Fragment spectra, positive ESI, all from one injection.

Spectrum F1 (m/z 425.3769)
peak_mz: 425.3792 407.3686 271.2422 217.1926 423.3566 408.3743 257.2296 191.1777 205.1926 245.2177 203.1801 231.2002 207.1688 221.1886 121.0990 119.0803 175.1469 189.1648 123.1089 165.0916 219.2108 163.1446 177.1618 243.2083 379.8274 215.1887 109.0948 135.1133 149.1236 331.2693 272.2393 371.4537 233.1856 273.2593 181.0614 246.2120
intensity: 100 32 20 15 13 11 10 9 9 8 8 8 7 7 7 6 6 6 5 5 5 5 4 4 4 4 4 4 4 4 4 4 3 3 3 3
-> Composition C30H49O+; not identified further. RT 6.5 min.
Candidates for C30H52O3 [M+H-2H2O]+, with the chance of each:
  Protopanaxadiol, CC(C)=CCCC(C)(O)C1CCC2(C)C1C(O)CC1C3(C)CCC(O)C(C)(C)C3CCC12C 0.30
  none of these 0.70
Assigned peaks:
  121.0990 C9H13+
  175.1469 C13H19+
  177.1618 C13H21+
  189.1648 C14H21+
  191.1777 C14H23+
  203.1801 C15H23+
  205.1926 C15H25+
  217.1926 C16H25+
  219.2108 C16H27+
  221.1886 C15H25O+
  243.2083 C18H27+ (loss of C12H22O)
  271.2422 C20H31+ (loss of C10H18O)
  273.2593 C20H33+ (loss of C10H16O)
  407.3686 C30H47+ (loss of H2O)
  425.3792 C30H49O+ precursor

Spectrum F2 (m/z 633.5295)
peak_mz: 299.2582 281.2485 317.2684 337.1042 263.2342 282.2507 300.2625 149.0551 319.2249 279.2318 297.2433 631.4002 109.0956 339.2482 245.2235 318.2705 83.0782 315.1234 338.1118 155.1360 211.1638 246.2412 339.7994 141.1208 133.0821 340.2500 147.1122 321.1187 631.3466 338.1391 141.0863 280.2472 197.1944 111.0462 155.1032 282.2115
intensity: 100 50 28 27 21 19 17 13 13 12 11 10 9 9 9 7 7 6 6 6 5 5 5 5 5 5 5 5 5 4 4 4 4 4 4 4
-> Composition C36H73O8+; not identified further. Class: Fatty Acyls. RT 4.3 min.
Assigned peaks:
  245.2235 C18H29+
  263.2342 C18H31O+
  279.2318 C18H31O2+
  281.2485 C18H33O2+
  297.2433 C18H33O3+
  299.2582 C18H35O3+
  317.2684 C18H37O4+
  319.2249 C20H31O3+
  339.2482 C20H35O4+

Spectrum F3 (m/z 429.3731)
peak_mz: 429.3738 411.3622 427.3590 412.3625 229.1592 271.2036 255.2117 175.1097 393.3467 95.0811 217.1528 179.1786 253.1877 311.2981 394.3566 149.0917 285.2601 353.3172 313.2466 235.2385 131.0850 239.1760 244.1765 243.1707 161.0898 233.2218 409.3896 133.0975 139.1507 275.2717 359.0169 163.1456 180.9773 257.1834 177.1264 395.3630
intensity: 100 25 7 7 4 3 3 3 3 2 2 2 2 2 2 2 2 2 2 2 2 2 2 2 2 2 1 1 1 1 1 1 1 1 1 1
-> Composition C29H49O2+; not identified further. RT 6.1 min.
Assigned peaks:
  131.0850 C10H11+
  175.1097 C12H15O+
  177.1264 C12H17O+
  179.1786 C13H23+
  229.1592 C16H21O+
  235.2385 C17H31+ (loss of C12H18O2)
  243.1707 C17H23O+ (loss of C12H26O)
  255.2117 C19H27+ (loss of C10H22O2)
  271.2036 C19H27O+ (loss of C10H22O)
  275.2717 C20H35+ (loss of C9H14O2)
  353.3172 C26H41+ (loss of C3H8O2)
  393.3467 C29H45+ (loss of 2 H2O)
  411.3622 C29H47O+ (loss of H2O)
  429.3738 C29H49O2+ precursor

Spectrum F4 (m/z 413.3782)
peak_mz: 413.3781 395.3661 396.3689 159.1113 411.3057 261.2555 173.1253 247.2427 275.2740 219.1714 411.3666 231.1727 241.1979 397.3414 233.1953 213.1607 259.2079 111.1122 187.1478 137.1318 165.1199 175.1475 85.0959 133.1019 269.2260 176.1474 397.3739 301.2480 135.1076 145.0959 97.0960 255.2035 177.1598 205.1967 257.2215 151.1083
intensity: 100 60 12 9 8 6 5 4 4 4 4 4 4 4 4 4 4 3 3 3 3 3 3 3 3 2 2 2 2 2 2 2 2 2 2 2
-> Composition C29H49O+; not identified further. RT 5.7 min.
Assigned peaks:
  133.1019 C10H13+
  137.1318 C10H17+
  175.1475 C13H19+
  187.1478 C14H19+
  213.1607 C16H21+
  219.1714 C15H23O+ (loss of C14H26)
  231.1727 C16H23O+ (loss of C13H26)
  247.2427 C18H31+ (loss of C11H18O)
  261.2555 C19H33+ (loss of C10H16O)
  269.2260 C20H29+ (loss of C9H20O)
  275.2740 C20H35+ (loss of C9H14O)
  395.3661 C29H47+ (loss of H2O)
  397.3414 C28H45O+ (loss of CH4)
  413.3781 C29H49O+ precursor

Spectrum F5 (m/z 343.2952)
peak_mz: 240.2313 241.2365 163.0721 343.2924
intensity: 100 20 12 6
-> Composition C19H39N2O3+; not identified further. Class: Carboxylic acids and derivatives. RT 3.7 min.
Assigned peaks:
  240.2313 C15H30NO+ (loss of C4H9NO2)
  343.2924 C19H39N2O3+ precursor

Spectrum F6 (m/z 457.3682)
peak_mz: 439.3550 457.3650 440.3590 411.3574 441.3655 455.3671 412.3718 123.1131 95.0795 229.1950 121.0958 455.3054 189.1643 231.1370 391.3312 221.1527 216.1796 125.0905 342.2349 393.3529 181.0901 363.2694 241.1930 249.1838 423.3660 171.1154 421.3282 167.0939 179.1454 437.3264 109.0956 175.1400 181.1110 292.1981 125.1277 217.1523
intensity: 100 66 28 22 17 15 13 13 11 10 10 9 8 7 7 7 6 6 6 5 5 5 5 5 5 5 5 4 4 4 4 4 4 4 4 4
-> Composition C30H49O3+; not identified further. RT 5.8 min.
Candidates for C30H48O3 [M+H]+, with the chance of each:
  Katonic acid, CC1(C(=O)O)CCC2(C)CCC3(C)C(=CCC4C5(C)CCC(O)C(C)(C)C5CCC43C)C2C1 0.07
  Polpunonic acid, CC1C(=O)CCC2C1(C)CCC1C2(C)CCC2(C)C3CC(C)(C(=O)O)CCC3(C)CCC12C 0.03
  none of these 0.90
Assigned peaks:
  171.1154 C13H15+
  189.1643 C14H21+
  221.1527 C14H21O2+
  229.1950 C17H25+
  231.1370 C15H19O2+
  241.1930 C18H25+
  249.1838 C16H25O2+
  391.3312 C29H43+ (loss of CH6O3)
  393.3529 C29H45+ (loss of CH2O2 + H2O)
  411.3574 C29H47O+ (loss of CH2O2)
  439.3550 C30H47O2+ (loss of H2O)
  457.3650 C30H49O3+ precursor

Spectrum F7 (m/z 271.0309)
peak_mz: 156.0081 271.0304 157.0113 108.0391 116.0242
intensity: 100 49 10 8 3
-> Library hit: sulfamethizole; C9H10N4O2S2; [M+H]+; Cc1nnc(NS(=O)(=O)c2ccc(N)cc2)s1. Stereochemistry is not determined. RT 2.4 min.

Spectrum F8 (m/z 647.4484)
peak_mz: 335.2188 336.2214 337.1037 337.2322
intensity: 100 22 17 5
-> Composition C36H64NaO8+; not identified further. RT 4.0 min.
Assigned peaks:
  337.2322 C18H34NaO4+

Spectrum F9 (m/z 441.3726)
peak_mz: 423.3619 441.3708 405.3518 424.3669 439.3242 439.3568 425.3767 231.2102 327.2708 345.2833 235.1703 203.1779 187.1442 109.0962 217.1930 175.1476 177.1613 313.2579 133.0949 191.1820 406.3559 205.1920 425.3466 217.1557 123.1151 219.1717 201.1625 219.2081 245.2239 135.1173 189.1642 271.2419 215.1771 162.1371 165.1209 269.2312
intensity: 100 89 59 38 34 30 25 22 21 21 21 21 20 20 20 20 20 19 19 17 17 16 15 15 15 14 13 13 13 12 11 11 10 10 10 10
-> Composition C30H49O2+; not identified further. RT 5.5 min.
Assigned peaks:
  123.1151 C9H15+
  135.1173 C10H15+
  175.1476 C13H19+
  177.1613 C13H21+
  189.1642 C14H21+
  201.1625 C15H21+
  203.1779 C15H23+
  205.1920 C15H25+
  215.1771 C16H23+
  217.1557 C15H21O+
  217.1930 C16H25+
  219.1717 C15H23O+
  219.2081 C16H27+
  231.2102 C17H27+
  235.1703 C15H23O2+
  245.2239 C18H29+ (loss of C12H20O2)
  271.2419 C20H31+ (loss of C10H18O2)
  405.3518 C30H45+ (loss of 2 H2O)
  423.3619 C30H47O+ (loss of H2O)
  441.3708 C30H49O2+ precursor

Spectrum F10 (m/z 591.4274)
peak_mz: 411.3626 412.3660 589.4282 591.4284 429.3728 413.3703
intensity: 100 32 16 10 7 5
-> Ion C35H59O7+, likely [M+H]+ of C35H58O7; structure open. RT 5.3 min.
Candidates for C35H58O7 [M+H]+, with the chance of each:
  CCC(CCC(C)C1CCC2C3C(=O)C=C4CC(OC5OC(CO)C(O)C(O)C5O)CCC4(C)C3CCC12C)C(C)C 0.47
  none of these 0.53
Assigned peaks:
  411.3626 C29H47O+ (loss of C6H12O6)
  429.3728 C29H49O2+ (loss of C6H10O5)
  591.4284 C35H59O7+ precursor

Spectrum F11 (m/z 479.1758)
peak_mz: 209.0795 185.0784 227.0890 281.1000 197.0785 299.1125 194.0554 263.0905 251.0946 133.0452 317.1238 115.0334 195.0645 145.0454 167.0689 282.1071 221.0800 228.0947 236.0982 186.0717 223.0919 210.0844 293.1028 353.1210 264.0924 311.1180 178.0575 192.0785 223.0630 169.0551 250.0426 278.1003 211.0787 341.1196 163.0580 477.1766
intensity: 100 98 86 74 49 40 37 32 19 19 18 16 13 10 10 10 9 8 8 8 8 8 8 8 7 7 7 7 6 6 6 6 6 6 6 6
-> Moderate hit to Kelampayoside A, COc1cc(OC2OC(COC3OCC(O)(CO)C3O)C(O)C(O)C2O)cc(OC)c1OC; C20H30O13 as [M+H]+. The formula is firmer than the structure. Class: Organooxygen compounds. RT 2.3 min.
Assigned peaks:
  167.0689 C9H11O3+
  185.0784 C9H13O4+
  195.0645 C10H11O4+
  197.0785 C10H13O4+
  209.0795 C11H13O4+
  221.0800 C12H13O4+
  227.0890 C11H15O5+
  263.0905 C14H15O5+
  281.1000 C14H17O6+ (loss of C6H14O7)
  299.1125 C14H19O7+ (loss of C6H12O6)

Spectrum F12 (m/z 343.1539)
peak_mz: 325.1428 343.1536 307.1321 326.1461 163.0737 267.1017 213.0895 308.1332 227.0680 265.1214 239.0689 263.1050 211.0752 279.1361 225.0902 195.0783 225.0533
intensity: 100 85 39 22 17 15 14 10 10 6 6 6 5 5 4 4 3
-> Composition C20H23O5+; not identified further. RT 3.1 min.
Assigned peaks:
  163.0737 C10H11O2+ (loss of C10H12O3)
  211.0752 C14H11O2+ (loss of C6H12O3)
  213.0895 C14H13O2+ (loss of C6H10O3)
  225.0902 C15H13O2+ (loss of C5H10O3)
  227.0680 C14H11O3+ (loss of C6H12O2)
  239.0689 C15H11O3+ (loss of C5H12O2)
  263.1050 C18H15O2+ (loss of C2H8O3)
  265.1214 C18H17O2+ (loss of C2H6O3)
  267.1017 C17H15O3+ (loss of C3H8O2)
  279.1361 C19H19O2+ (loss of CH2O2 + H2O)
  307.1321 C20H19O3+ (loss of 2 H2O)
  325.1428 C20H21O4+ (loss of H2O)
  343.1536 C20H23O5+ precursor

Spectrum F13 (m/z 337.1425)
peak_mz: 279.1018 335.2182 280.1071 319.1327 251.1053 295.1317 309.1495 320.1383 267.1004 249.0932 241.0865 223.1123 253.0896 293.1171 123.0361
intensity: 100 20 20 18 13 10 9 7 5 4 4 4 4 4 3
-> Composition C21H21O4+; not identified further. RT 3.7 min.
Candidates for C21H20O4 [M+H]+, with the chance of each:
  Danshenol A, CC(=O)CC1(O)C(=O)C2=C(OCC2C)c2ccc3c(C)cccc3c21 0.18
  none of these 0.82
Assigned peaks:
  241.0865 C15H13O3+ (loss of C6H8O)
  251.1053 C17H15O2+ (loss of C4H6O2)
  267.1004 C17H15O3+ (loss of C4H6O)
  279.1018 C18H15O3+ (loss of C3H6O)
  295.1317 C19H19O3+ (loss of C2H2O)
  309.1495 C20H21O3+ (loss of CO)
  319.1327 C21H19O3+ (loss of H2O)

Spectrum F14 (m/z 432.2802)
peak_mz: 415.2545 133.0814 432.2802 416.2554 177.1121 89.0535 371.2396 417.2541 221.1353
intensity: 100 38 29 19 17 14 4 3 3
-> Composition C18H42NO10+; not identified further. Another ion of the same compound would help confirm this. RT 2.5 min.
Assigned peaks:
  177.1121 C8H17O4+
  415.2545 C18H39O10+ (loss of NH3)
  432.2802 C18H42NO10+ precursor

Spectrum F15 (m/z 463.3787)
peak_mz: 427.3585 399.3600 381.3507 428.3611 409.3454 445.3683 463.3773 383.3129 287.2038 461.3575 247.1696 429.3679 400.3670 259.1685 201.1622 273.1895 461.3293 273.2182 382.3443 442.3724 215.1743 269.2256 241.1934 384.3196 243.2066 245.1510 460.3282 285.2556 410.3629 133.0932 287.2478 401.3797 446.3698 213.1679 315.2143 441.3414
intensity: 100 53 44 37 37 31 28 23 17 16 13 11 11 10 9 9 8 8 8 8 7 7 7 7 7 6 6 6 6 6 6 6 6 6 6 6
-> Composition C29H51O4+; not identified further. RT 5.8 min.
Assigned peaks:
  201.1622 C15H21+
  241.1934 C18H25+
  245.1510 C16H21O2+
  247.1696 C16H23O2+
  273.2182 C19H29O+ (loss of C10H22O3)
  285.2556 C21H33+ (loss of C8H18O4)
  381.3507 C28H45+ (loss of CH6O4)
  383.3129 C23H43O4+ (loss of C6H8)
  399.3600 C28H47O+ (loss of CH2O2 + H2O)
  401.3797 C28H49O+ (loss of CH2O3)
  409.3454 C29H45O+ (loss of 3 H2O)
  427.3585 C29H47O2+ (loss of 2 H2O)
  445.3683 C29H49O3+ (loss of H2O)
  463.3773 C29H51O4+ precursor

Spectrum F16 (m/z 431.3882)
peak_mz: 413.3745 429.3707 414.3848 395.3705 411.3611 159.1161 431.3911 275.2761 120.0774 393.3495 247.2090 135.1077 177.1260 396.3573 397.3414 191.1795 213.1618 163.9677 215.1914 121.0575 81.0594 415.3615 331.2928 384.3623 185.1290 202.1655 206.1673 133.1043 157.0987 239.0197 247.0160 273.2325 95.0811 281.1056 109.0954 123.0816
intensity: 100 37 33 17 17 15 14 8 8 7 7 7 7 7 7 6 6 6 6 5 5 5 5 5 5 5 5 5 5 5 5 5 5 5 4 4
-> Best ion formula, uncertain: C29H51O2+. RT 5.7 min.
Assigned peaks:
  123.0816 C8H11O+
  159.1161 C12H15+
  177.1260 C12H17O+
  191.1795 C14H23+
  213.1618 C16H21+
  397.3414 C28H45O+ (loss of CH6O)
  413.3745 C29H49O+ (loss of H2O)
  431.3911 C29H51O2+ precursor

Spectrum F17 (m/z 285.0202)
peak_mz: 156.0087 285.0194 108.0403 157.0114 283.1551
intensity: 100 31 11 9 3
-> C10H9ClN4O2S, seen as [M+H]+; assigned to Sulfachloropyridazine, Nc1ccc(S(=O)(=O)Nc2ccc(Cl)nn2)cc1. RT 2.6 min.
Candidates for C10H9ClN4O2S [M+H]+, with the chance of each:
  Sulfachloropyridazine, Nc1ccc(S(=O)(=O)Nc2ccc(Cl)nn2)cc1 0.90
  Sulfaclozine, Nc1ccc(S(=O)(=O)Nc2cncc(Cl)n2)cc1 0.04
  none of these 0.06

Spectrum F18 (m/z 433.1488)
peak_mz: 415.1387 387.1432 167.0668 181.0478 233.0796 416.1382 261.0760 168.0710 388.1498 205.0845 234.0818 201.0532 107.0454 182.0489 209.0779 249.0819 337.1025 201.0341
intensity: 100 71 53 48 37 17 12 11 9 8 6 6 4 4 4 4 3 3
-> Ion C22H25O9+, likely [M+H]+ of C22H24O9; structure open. RT 2.9 min.
Assigned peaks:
  181.0478 C9H9O4+
  201.0532 C12H9O3+
  205.0845 C12H13O3+
  233.0796 C13H13O4+
  261.0760 C14H13O5+ (loss of C8H12O4)
  387.1432 C21H23O7+ (loss of CH2O2)
  415.1387 C22H23O8+ (loss of H2O)

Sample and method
Source: Homo sapiens
Mass spectrometer: maXis
Study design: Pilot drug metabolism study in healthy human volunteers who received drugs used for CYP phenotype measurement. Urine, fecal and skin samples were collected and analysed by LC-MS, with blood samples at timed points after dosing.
Clinical group: healthy
Material: skin
Data set: DrugMetabolism
